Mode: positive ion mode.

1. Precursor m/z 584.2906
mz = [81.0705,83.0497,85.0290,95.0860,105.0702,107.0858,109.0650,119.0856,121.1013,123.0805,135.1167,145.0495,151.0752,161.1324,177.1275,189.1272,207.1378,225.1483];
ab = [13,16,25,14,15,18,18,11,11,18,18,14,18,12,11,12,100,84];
label = ["C6H9+","C5H7O+","C4H5O2+","C7H11+","C8H9+","C8H11+","C7H9O+","C9H11+","C9H13+","C8H11O+","C10H15+","C6H9O4+","C9H11O2+","C12H17+","C12H17O+","C13H17O+","C13H19O2+","C13H21O3+"]
Call: Likely formula C25H42O14 ([M+NH4]+, ion C25H46NO14+). CE 27.5.

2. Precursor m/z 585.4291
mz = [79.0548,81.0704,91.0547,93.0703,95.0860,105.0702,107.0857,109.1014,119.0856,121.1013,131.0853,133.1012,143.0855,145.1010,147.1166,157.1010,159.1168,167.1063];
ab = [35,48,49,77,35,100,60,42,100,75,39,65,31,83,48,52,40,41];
label = ["","","","C7H9+","C7H11+","C8H9+","C8H11+","C8H13+","C9H11+","C9H13+","C10H11+","C10H13+","C11H11+","C11H13+","C11H15+","C12H13+","C12H15+",""]
Call: C40H56O3, [M+H]+: Antheraxanthin or an isomer (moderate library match). CC(C=CC=C(C)C=CC1=C(C)CC(O)CC1(C)C)=CC=CC=C(C)C=CC=C(C)C=CC12OC1(C)CC(O)CC2(C)C. CE 27.5.

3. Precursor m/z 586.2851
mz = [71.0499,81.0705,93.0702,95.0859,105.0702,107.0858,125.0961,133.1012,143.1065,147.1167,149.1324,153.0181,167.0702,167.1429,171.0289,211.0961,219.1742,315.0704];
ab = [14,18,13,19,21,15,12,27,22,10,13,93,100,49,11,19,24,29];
label = ["C4H7O+","C6H9+","C7H9+","C7H11+","C8H9+","C8H11+","C8H13O+","C10H13+","C8H15O2+","C11H15+","C11H17+","C7H5O4+","C9H11O3+","C11H19O+","C7H7O5+","C11H15O4+","C15H23O+","C13H15O9+"]
Call: Likely formula C28H40O12 ([M+NH4]+, ion C28H44NO12+). CE 27.5.

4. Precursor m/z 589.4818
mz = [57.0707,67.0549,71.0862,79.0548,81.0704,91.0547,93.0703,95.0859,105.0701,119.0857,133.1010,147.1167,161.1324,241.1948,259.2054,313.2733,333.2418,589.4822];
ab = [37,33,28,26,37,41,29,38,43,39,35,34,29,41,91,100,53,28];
label = ["C4H9+","C5H7+","C5H11+","C6H7+","C6H9+","C7H7+","C7H9+","C7H11+","C8H9+","C9H11+","C10H13+","C11H15+","C12H17+","C18H25+","C18H27O+","C19H37O3+","C21H33O3+","precursor"]
Call: Likely formula C37H64O5 ([M+H]+, ion C37H65O5+). CE 27.5.

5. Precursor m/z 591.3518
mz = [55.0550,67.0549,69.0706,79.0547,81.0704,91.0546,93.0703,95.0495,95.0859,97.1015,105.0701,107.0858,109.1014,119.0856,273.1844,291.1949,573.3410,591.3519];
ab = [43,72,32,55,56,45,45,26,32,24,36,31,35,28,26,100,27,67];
label = ["C4H7+","C5H7+","C5H9+","C6H7+","C6H9+","C7H7+","C7H9+","C6H7O+","C7H11+","C7H13+","C8H9+","C8H11+","C8H13+","C9H11+","C18H25O2+","C18H27O3+","C33H49O8+","precursor"]
Call: Composition C33H51O9+; not identified further. CE 27.5.

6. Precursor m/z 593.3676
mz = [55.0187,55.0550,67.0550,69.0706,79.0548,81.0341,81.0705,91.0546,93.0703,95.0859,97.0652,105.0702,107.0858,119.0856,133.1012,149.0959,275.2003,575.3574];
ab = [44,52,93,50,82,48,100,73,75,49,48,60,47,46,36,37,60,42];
label = ["C3H3O+","C4H7+","C5H7+","C5H9+","C6H7+","C5H5O+","C6H9+","C7H7+","C7H9+","C7H11+","C6H9O+","C8H9+","C8H11+","C9H11+","C10H13+","C10H13O+","C18H27O2+","C33H51O8+"]
Call: Composition C33H53O9+; not identified further. CE 27.5.

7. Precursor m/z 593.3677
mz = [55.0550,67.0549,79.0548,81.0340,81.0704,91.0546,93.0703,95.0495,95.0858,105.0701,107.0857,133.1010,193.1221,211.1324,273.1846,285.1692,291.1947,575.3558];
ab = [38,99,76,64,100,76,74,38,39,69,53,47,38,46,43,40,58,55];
label = ["C4H7+","C5H7+","C6H7+","C5H5O+","C6H9+","C7H7+","C7H9+","C6H7O+","C7H11+","C8H9+","C8H11+","C10H13+","C12H17O2+","C12H19O3+","C18H25O2+","C15H25O5+","",""]
Call: Composition C33H53O9+; not identified further. CE 27.5.

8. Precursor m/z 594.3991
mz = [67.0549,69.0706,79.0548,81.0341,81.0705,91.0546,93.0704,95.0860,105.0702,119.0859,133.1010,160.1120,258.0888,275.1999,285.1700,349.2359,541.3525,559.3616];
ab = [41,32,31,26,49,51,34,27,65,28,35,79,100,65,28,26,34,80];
label = ["C5H7+","C5H9+","C6H7+","C5H5O+","C6H9+","C7H7+","C7H9+","C7H11+","C8H9+","C9H11+","C10H13+","C11H14N+","C15H14O4+•","C18H27O2+","C15H25O5+","","C33H49O6+","C33H51O7+"]
Call: Composition C33H56NO8+; not identified further. CE 27.5.

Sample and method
Organism listed for the study: Quercus aliena var. acutiserrata
Instrument: Q Exactive
Project: Reference metabolome of Quercus aliena var. acutiserrata, several tissues, redundant spectra removed
